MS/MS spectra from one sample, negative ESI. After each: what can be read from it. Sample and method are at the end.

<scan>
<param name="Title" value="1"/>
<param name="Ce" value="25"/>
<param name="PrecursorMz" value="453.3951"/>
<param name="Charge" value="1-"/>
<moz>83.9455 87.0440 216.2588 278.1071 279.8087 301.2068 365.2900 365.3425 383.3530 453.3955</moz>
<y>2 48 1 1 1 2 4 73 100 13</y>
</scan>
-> Ion formula C28H53O4-; adduct and structure open. Class: Fatty Acyls. (p = 1.00). Observed at 10.2 min.
Fragment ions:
365.3425: C24H45O2- loss of C4H8O2
383.3530: C24H47O3- loss of C4H6O
453.3955: C28H53O4- precursor

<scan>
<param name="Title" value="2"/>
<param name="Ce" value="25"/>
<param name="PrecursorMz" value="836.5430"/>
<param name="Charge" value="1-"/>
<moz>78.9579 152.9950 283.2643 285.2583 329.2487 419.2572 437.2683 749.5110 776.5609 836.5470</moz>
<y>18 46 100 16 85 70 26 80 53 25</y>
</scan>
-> PS 18:0_22:5, C46H80NO10P, [M-H]-; phosphatidylserine by its class-specific fragments. Observed at 9.7 min.
Fragment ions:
152.9950: C3H6O5P-
283.2643: C18H35O2-
285.2583: C21H33-
329.2487: C22H33O2-
419.2572: C21H40O6P-
437.2683: C28H37O4-
749.5110: C43H74O8P- loss of C3H5NO2
836.5470: C46H79NO10P- precursor

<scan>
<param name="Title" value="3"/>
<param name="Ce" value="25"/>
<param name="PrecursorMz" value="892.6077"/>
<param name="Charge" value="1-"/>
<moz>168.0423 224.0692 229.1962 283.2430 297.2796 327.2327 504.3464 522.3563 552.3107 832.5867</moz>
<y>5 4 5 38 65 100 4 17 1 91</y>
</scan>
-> Head-group and chain ions give phosphatidylcholine: PC 19:0_22:6, C49H86NO8P, [M+HCOO]-. Observed at 10.0 min.
Fragment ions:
168.0423: C4H11NO4P-
224.0692: C7H15NO5P-
229.1962: C17H25-
283.2430: C21H31-
297.2796: C19H37O2-
327.2327: C22H31O2-
522.3563: C26H53NO7P-
832.5867: C48H83NO8P- loss of C2H4O2

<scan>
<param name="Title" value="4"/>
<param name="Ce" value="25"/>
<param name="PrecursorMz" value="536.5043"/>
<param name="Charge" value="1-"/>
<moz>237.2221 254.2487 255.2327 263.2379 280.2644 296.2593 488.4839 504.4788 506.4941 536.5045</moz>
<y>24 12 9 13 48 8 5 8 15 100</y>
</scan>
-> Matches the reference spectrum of Cer 34:1;O2: C34H67NO3, ion [M-H]-. Belongs to ceramide. Observed at 9.9 min.
Fragment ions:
237.2221: C16H29O-
254.2487: C16H32NO-
255.2327: C16H31O2-
263.2379: C18H31O-
280.2644: C18H34NO-
296.2593: C18H34NO2-
488.4839: C33H62NO- loss of CH4O2
504.4788: C33H62NO2- loss of CH4O
506.4941: C33H64NO2- loss of CH2O
536.5045: C34H66NO3- precursor

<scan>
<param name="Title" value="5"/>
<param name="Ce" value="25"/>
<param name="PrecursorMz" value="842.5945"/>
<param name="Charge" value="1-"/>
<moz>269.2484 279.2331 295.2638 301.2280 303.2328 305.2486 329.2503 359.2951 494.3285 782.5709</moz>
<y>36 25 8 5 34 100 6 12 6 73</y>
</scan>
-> PC 17:0_20:3, C45H84NO8P, [M+HCOO]-; phosphatidylcholine by its class-specific fragments. Observed at 9.7 min.
Fragment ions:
269.2484: C17H33O2-
279.2331: C18H31O2-
295.2638: C19H35O2-
303.2328: C20H31O2-
305.2486: C20H33O2-
359.2951: C24H39O2-
782.5709: C44H81NO8P- loss of C2H4O2

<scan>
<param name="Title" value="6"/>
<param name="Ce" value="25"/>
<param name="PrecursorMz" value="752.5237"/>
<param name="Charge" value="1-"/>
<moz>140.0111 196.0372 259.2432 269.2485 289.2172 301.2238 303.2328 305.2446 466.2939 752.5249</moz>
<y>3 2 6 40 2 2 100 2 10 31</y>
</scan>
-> phosphatidylethanolamine; PE 17:0_20:4; C42H76NO8P; [M-H]-. Observed at 9.6 min.
Fragment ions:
259.2432: C19H31-
269.2485: C17H33O2-
303.2328: C20H31O2-
466.2939: C22H45NO7P-
752.5249: C42H75NO8P- precursor

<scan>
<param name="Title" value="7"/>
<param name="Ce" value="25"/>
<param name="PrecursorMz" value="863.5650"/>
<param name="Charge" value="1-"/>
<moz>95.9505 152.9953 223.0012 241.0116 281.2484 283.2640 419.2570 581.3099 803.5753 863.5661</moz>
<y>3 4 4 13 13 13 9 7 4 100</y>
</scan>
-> Level 3: PI 18:0_18:1 | C45H85O13P | [M-H]-. Observed at 9.6 min.
Fragment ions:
152.9953: C3H6O5P-
223.0012: C6H8O7P-
241.0116: C6H10O8P-
281.2484: C18H33O2-
283.2640: C18H35O2-
419.2570: C21H40O6P-
581.3099: C27H50O11P-
863.5661: C45H84O13P- precursor

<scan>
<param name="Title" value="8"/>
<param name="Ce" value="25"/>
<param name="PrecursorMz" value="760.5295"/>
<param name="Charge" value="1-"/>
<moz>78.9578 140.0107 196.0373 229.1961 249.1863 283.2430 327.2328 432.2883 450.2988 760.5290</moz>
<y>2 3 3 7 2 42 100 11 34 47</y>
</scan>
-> Ion C44H75NO7P-, likely [M-H]- of C44H76NO7P; structure open. Class: Glycerophospholipids. (p = 0.98). Observed at 9.7 min.
Fragment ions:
229.1961: C17H25-
283.2430: C21H31-
327.2328: C22H31O2-
432.2883: C22H43NO5P-
450.2988: C22H45NO6P-
760.5290: C44H75NO7P- precursor

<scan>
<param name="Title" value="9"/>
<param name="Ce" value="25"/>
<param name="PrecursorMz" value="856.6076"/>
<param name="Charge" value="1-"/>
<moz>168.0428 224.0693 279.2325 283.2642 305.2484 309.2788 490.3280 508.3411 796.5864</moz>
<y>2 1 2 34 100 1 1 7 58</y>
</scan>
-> Fragments are those of a phosphatidylcholine. Mass fits PC 18:0_20:3, C46H86NO8P, as [M+HCOO]-. Observed at 10.2 min.
Fragment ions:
283.2642: C18H35O2-
305.2484: C20H33O2-
508.3411: C25H51NO7P-
796.5864: C45H83NO8P- loss of C2H4O2

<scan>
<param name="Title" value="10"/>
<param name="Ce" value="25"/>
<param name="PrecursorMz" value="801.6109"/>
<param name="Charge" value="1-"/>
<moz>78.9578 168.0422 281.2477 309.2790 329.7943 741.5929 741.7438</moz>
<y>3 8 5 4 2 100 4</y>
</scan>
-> Fragments are those of a sphingomyelin. Mass fits SM 38:2;O2, C43H85N2O6P, as [M+HCOO]-. Observed at 9.9 min.
Fragment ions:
168.0422: C4H11NO4P-
281.2477: C18H33O2-
741.5929: C42H82N2O6P- loss of C2H4O2

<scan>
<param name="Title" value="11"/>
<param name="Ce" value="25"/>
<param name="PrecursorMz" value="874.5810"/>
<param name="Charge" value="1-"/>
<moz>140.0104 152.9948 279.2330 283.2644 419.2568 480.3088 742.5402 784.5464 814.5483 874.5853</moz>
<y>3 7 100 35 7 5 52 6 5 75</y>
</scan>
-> Ion formula C46H85NO12P-; adduct and structure open. (p = 0.94). Observed at 10.1 min.
Fragment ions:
152.9948: C3H6O5P-
279.2330: C18H31O2-
283.2644: C18H35O2-
419.2568: C21H40O6P-
480.3088: C23H47NO7P-
742.5402: C41H77NO8P-
874.5853: C46H85NO12P- precursor

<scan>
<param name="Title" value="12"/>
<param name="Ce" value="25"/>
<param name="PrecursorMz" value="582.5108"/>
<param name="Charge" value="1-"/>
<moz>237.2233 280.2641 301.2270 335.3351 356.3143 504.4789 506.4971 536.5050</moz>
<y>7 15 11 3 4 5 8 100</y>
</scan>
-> Ion formula C35H68NO5-; adduct and structure open. Class: Sphingolipids. (p = 1.00). Observed at 9.9 min.
Fragment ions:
280.2641: C18H34NO-
504.4789: C33H62NO2- loss of C2H6O3
536.5050: C34H66NO3- loss of CH2O2

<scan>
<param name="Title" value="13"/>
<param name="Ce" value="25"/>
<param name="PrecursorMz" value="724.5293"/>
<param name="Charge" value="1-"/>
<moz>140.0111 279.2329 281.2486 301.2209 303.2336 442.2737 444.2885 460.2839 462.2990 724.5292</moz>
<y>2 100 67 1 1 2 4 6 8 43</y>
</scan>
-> Ion C41H75NO7P-, likely [M-H]- of C41H76NO7P; structure open. Class: Glycerophospholipids. (p = 0.97). Observed at 9.9 min.
Fragment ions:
279.2329: C18H31O2-
281.2486: C18H33O2-
444.2885: C23H43NO5P-
460.2839: C23H43NO6P-
462.2990: C23H45NO6P-
724.5292: C41H75NO7P- precursor

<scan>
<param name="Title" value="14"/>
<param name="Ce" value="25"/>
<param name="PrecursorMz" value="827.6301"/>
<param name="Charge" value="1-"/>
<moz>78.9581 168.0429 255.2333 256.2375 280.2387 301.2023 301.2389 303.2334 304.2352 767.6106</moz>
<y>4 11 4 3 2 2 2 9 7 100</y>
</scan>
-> Lipid: SM 40:3;O2 (C45H87N2O6P, [M+HCOO]-). Observed at 9.8 min.
Fragment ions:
168.0429: C4H11NO4P-
255.2333: C16H31O2-
303.2334: C20H31O2-

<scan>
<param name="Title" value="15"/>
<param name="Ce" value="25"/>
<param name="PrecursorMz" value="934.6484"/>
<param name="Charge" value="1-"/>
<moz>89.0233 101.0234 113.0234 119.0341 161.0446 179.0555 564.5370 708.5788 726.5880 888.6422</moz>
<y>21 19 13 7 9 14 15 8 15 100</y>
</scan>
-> Ion formula C49H92NO15-; adduct and structure open. Class: Sphingolipids. (p = 0.96). Observed at 9.7 min.
Fragment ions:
101.0234: C4H5O3-
113.0234: C5H5O3-
119.0341: C4H7O4-
161.0446: C6H9O5-
179.0555: C6H11O6-
564.5370: C36H70NO3-
708.5788: C42H78NO7-
726.5880: C42H80NO8-
888.6422: C48H90NO13- loss of CH2O2

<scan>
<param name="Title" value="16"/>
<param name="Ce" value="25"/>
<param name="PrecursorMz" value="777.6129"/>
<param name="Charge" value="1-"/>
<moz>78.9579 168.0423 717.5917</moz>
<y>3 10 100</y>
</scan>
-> Lipid SM 36:0;O2 (C41H85N2O6P, [M+HCOO]-); chains and positions are not fixed. (p = 0.96). Observed at 10.1 min.
Fragment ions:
168.0423: C4H11NO4P-
717.5917: C40H82N2O6P- loss of C2H4O2

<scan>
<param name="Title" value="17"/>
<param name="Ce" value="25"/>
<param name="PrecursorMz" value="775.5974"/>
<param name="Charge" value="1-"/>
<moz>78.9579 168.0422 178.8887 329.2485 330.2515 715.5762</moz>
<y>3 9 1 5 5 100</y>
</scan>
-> Lipid: SM 36:1;O2 (C41H83N2O6P, [M+HCOO]-). Observed at 9.7 min.
Fragment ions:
168.0422: C4H11NO4P-
329.2485: C22H33O2-
715.5762: C40H80N2O6P- loss of C2H4O2

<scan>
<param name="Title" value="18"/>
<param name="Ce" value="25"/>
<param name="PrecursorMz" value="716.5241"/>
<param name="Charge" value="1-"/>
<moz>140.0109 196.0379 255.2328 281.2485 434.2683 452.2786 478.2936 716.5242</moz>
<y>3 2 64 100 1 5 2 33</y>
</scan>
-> phosphatidylethanolamine; PE 16:0_18:1; C39H76NO8P; [M-H]-. Observed at 10.0 min.
Fragment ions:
255.2328: C16H31O2-
281.2485: C18H33O2-
452.2786: C21H43NO7P-
716.5242: C39H75NO8P- precursor

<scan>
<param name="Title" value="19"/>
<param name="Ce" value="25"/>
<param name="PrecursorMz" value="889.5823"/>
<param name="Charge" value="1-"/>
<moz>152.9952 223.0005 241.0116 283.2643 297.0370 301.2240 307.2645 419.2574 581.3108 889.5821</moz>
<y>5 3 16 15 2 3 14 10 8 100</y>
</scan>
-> Lipid: PI 18:0_20:2 (C47H87O13P, [M-H]-). Observed at 9.8 min.
Fragment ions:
152.9952: C3H6O5P-
223.0005: C6H8O7P-
241.0116: C6H10O8P-
283.2643: C18H35O2-
297.0370: C9H14O9P-
307.2645: C20H35O2-
419.2574: C21H40O6P-
581.3108: C27H50O11P-
889.5821: C47H86O13P- precursor

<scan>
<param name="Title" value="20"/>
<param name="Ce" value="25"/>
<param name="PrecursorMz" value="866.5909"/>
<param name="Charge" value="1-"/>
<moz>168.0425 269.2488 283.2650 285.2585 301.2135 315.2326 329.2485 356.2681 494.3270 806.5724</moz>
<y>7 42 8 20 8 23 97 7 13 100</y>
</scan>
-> Head-group and chain ions give phosphatidylcholine: PC 17:0_22:5, C47H84NO8P, [M+HCOO]-. Observed at 9.7 min.
Fragment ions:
168.0425: C4H11NO4P-
269.2488: C17H33O2-
285.2585: C21H33-
315.2326: C21H31O2-
329.2485: C22H33O2-

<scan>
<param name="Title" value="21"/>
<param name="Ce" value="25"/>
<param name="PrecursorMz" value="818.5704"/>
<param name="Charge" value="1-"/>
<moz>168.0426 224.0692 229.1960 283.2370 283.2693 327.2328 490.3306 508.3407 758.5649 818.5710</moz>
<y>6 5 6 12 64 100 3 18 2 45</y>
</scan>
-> Ion C47H81NO8P-, likely [M-H]- of C47H82NO8P; structure open. Class: Glycerophospholipids. (p = 0.98). Observed at 9.6 min.
Chance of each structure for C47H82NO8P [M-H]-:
CCC=CCC=CCC=CCC=CCC=CCC=CCCC(=O)OC(COC(=O)CCCCCCCCCCCCCCCCC)COP(=O)(O)OCCN(C)C: 0.30
CCC=CCC=CCC=CCC=CCC=CCC=CCCC(=O)OCC(COP(=O)(O)OCCN(C)C)OC(=O)CCCCCCCCCCCCCCCCC: 0.18
other: 0.52
Fragment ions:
168.0426: C4H11NO4P-
224.0692: C7H15NO5P-
229.1960: C17H25-
327.2328: C22H31O2-
508.3407: C25H51NO7P-
818.5710: C47H81NO8P- precursor

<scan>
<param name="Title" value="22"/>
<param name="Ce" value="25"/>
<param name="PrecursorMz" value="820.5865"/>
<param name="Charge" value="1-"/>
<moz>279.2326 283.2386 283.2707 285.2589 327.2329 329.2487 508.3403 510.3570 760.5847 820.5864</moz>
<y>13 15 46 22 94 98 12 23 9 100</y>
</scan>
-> Ion C47H83NO8P-, likely [M-H]- of C47H84NO8P; structure open. Class: Glycerophospholipids. (p = 1.00). Observed at 10.2 min.
Fragment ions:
279.2326: C18H31O2-
285.2589: C21H33-
327.2329: C22H31O2-
329.2487: C22H33O2-
508.3403: C25H51NO7P-
820.5864: C47H83NO8P- precursor

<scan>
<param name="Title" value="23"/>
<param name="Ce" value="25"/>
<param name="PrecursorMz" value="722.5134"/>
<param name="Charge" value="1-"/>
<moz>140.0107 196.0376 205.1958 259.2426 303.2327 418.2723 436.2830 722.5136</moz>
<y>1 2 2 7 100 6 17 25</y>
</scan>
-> Ion C41H73NO7P-, likely [M-H]- of C41H74NO7P; structure open. Class: Glycerophospholipids. (p = 1.00). Observed at 9.6 min.
Fragment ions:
259.2426: C19H31-
303.2327: C20H31O2-
418.2723: C21H41NO5P-
436.2830: C21H43NO6P-
722.5136: C41H73NO7P- precursor

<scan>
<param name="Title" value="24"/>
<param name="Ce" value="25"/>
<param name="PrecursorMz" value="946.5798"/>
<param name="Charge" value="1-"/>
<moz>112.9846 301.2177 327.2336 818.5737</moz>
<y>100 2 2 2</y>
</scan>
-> Ion formula C50H86NNaO12P-; adduct and structure open. This ion alone may not settle the call. (p = 0.94). Observed at 9.5 min.
Fragment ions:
112.9846: C2H2NaO4-

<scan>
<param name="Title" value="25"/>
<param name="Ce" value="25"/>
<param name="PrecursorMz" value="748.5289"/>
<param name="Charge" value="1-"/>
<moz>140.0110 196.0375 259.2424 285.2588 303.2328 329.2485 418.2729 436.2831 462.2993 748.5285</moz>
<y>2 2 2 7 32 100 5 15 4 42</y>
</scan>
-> Ion formula C43H75NO7P-; adduct and structure open. Class: Glycerophospholipids. (p = 1.00). Observed at 9.6 min.
Fragment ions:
285.2588: C21H33-
303.2328: C20H31O2-
329.2485: C22H33O2-
418.2729: C21H41NO5P-
436.2831: C21H43NO6P-
462.2993: C23H45NO6P-
748.5285: C43H75NO7P- precursor

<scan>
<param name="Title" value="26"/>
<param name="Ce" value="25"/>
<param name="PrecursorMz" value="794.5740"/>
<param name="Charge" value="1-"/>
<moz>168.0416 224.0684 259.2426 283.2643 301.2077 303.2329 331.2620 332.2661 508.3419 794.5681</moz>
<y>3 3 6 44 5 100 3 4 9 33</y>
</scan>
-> Ion formula C45H81NO8P-; adduct and structure open. Class: Glycerophospholipids. (p = 0.98). Observed at 10.0 min.
Fragment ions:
259.2426: C19H31-
283.2643: C18H35O2-
303.2329: C20H31O2-
508.3419: C25H51NO7P-
794.5681: C45H81NO8P- precursor

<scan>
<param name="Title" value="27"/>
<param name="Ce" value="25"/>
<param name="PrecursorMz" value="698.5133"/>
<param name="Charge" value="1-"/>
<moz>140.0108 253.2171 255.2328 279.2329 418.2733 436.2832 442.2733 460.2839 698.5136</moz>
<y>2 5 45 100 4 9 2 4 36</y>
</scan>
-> Ion C39H73NO7P-, likely [M-H]- of C39H74NO7P; structure open. Class: Glycerophospholipids. (p = 0.97). Observed at 9.7 min.
Fragment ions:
253.2171: C16H29O2-
255.2328: C16H31O2-
279.2329: C18H31O2-
436.2832: C21H43NO6P-
698.5136: C39H73NO7P- precursor

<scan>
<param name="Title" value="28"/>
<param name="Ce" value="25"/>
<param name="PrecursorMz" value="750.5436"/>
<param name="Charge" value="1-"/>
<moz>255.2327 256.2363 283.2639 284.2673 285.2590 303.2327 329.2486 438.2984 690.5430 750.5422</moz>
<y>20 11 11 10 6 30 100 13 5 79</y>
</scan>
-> Tentative: PE O-38:5 (C43H78NO7P, [M-H]-). Observed at 9.8 min.
Fragment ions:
303.2327: C20H31O2-
329.2486: C22H33O2-
750.5422: C43H77NO7P- precursor

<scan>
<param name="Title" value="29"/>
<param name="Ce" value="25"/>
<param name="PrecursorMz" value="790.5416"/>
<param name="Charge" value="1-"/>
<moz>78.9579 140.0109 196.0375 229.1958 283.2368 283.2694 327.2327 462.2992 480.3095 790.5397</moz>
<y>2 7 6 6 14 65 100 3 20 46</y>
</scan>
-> Ion C45H77NO8P-, likely [M-H]- of C45H78NO8P; structure open. Class: Glycerophospholipids. (p = 1.00). Observed at 9.8 min.
Fragment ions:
140.0109: C2H7NO4P-
196.0375: C5H11NO5P-
229.1958: C17H25-
327.2327: C22H31O2-
480.3095: C23H47NO7P-
790.5397: C45H77NO8P- precursor

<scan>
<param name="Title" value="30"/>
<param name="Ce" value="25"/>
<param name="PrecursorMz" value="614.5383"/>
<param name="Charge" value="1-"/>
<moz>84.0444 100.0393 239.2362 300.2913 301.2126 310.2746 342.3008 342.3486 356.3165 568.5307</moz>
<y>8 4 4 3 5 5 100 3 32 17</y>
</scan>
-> Ion formula C36H72NO6-; adduct and structure open. (p = 1.00). Observed at 9.5 min.
Fragment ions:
310.2746: C19H36NO2-
342.3008: C20H40NO3-
356.3165: C21H42NO3-
568.5307: C35H70NO4- loss of CH2O2

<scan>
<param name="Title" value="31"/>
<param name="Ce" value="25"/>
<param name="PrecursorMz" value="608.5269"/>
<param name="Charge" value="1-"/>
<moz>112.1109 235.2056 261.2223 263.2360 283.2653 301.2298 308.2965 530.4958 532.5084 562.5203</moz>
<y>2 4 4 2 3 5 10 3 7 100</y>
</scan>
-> Ion formula C37H70NO5-; adduct and structure open. (p = 1.00). Observed at 10.0 min.
Fragment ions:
261.2223: C18H29O-
308.2965: C20H38NO-
532.5084: C35H66NO2- loss of C2H4O3
562.5203: C36H68NO3- loss of CH2O2

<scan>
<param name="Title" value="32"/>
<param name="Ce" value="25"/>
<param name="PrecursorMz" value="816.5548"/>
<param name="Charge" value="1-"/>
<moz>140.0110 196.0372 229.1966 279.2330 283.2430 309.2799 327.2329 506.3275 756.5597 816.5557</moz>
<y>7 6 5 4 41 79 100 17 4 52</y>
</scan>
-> [M-H]- of PE 20:1_22:6, C47H80NO8P (rule-based lipid annotation). Observed at 9.9 min.
Fragment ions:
140.0110: C2H7NO4P-
196.0372: C5H11NO5P-
229.1966: C17H25-
279.2330: C18H31O2-
283.2430: C21H31-
309.2799: C20H37O2-
327.2329: C22H31O2-
506.3275: C32H44NO4-
816.5557: C47H79NO8P- precursor

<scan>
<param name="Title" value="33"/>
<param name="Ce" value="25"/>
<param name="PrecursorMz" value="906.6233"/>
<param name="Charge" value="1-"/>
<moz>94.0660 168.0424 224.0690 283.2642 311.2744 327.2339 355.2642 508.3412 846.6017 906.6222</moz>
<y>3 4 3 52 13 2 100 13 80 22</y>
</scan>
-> PC 18:0_24:6, C50H88NO8P, [M+HCOO]-; phosphatidylcholine by its class-specific fragments. Observed at 10.2 min.
Fragment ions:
168.0424: C4H11NO4P-
283.2642: C18H35O2-
311.2744: C23H35-
355.2642: C24H35O2-
846.6017: C49H85NO8P- loss of C2H4O2
906.6222: C51H89NO10P- precursor

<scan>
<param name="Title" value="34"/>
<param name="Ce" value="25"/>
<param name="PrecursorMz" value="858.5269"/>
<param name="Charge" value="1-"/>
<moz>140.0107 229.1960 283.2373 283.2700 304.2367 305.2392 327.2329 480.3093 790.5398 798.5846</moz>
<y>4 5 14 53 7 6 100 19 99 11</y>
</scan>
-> Lipid PE 40:6 (C45H78NO8P, [M-H+HCOONa]-); chains and positions are not fixed. This ion alone may not settle the call. (p = 0.91). Observed at 9.9 min.
Fragment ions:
229.1960: C17H25-
327.2329: C22H31O2-
790.5398: C45H77NO8P- loss of CHNaO2

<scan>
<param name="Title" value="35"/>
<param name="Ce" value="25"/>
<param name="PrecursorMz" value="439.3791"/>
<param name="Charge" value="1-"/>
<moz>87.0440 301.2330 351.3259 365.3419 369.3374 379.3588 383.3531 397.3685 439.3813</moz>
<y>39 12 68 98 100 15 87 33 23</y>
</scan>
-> Ion formula C27H51O4-; adduct and structure open. (p = 1.00). Observed at 9.6 min.
Fragment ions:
351.3259: C23H43O2- loss of C4H8O2
365.3419: C24H45O2- loss of C3H6O2
369.3374: C23H45O3- loss of C4H6O
379.3588: C25H47O2- loss of C2H4O2
383.3531: C24H47O3- loss of C3H4O
397.3685: C25H49O3- loss of C2H2O
439.3813: C27H51O4- precursor

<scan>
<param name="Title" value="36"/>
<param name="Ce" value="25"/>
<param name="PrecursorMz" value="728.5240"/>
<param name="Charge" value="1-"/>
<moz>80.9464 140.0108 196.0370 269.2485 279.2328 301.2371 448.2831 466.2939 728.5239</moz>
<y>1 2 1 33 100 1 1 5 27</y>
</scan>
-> [M-H]- of PE 17:0_18:2, C40H76NO8P (rule-based lipid annotation). Observed at 9.8 min.
Fragment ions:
269.2485: C17H33O2-
279.2328: C18H31O2-
466.2939: C22H45NO7P-
728.5239: C40H75NO8P- precursor

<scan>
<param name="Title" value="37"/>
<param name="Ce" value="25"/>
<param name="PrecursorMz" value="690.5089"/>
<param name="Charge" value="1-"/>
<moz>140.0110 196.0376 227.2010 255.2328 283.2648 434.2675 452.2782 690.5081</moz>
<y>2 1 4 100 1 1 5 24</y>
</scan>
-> Head-group and chain ions give phosphatidylethanolamine: PE 16:0_16:0, C37H74NO8P, [M-H]-. Observed at 10.0 min.
Fragment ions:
227.2010: C14H27O2-
255.2328: C16H31O2-
452.2782: C21H43NO7P-
690.5081: C37H73NO8P- precursor

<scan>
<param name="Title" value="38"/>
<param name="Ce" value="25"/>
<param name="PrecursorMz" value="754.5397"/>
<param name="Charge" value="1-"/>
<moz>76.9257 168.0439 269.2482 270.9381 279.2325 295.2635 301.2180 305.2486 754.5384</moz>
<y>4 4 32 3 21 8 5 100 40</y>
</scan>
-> Ion C42H77NO8P-, likely [M-H]- of C42H78NO8P; structure open. Class: Glycerophospholipids. (p = 0.97). Observed at 10.1 min.
Fragment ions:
168.0439: C4H11NO4P-
269.2482: C17H33O2-
279.2325: C18H31O2-
295.2635: C19H35O2-
301.2180: C20H29O2-
305.2486: C20H33O2-
754.5384: C42H77NO8P- precursor

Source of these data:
Source: Mus musculus
Mass spectrometer: Thermo Q Exactive Plus Orbitrap
Study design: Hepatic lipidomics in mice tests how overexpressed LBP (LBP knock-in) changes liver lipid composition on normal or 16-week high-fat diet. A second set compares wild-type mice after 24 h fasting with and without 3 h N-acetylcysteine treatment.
Material: liver
Time: 3 h NAC
Genotype: wild type
Treatment: 24 h fasting then N-acetylcysteine
Method: negative mode, reversed phase C18
Title: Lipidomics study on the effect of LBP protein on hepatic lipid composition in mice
